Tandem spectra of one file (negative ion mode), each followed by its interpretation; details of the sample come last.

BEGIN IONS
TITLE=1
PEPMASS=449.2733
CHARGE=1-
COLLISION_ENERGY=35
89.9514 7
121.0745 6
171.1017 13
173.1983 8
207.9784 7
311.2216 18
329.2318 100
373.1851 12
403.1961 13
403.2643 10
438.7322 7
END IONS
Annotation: Ion formula C22H41O9-; adduct and structure open. Class: Fatty Acyls. Retention 104 s.
Assigned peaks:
  171.1017 C9H15O3-
  311.2216 C18H31O4-
  329.2318 C18H33O5-

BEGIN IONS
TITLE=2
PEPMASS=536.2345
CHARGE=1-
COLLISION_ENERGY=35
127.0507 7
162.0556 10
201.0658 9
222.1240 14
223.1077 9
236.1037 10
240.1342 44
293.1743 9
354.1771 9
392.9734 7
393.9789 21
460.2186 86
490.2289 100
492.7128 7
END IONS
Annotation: Ion formula C24H34N5O9-; adduct and structure open. Class: Polypeptides. Retention 103 s.
Assigned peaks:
  127.0507 C5H7N2O2-
  162.0556 C9H8NO2-
  201.0658 C11H9N2O2-
  222.1240 C11H16N3O2-
  223.1077 C11H15N2O3-
  236.1037 C11H14N3O3-
  240.1342 C11H18N3O3-
  460.2186 C22H30N5O6-
  490.2289 C23H32N5O7-

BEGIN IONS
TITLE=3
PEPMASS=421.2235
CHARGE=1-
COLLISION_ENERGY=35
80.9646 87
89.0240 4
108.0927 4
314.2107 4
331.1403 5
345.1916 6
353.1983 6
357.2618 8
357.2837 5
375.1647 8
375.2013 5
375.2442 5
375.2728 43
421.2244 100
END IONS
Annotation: Ion formula C20H37O7S-; adduct and structure open. Retention 106 s.
Assigned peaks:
  80.9646 HO3S-
  89.0240 C3H5O3-
  345.1916 C17H29O7-
  357.2618 C20H37O5-
  421.2244 precursor

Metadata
Organism or sample type: Homo sapiens
Mass spectrometer: Obitrap ID-X Tribrid
Time: 2-10 days (fresh, pre-placement)
Material: tibial bone
Clinical group: deceased body donor
Decomposition stage: Fresh
Method: HILIC, negative ESI, metabolomics
Data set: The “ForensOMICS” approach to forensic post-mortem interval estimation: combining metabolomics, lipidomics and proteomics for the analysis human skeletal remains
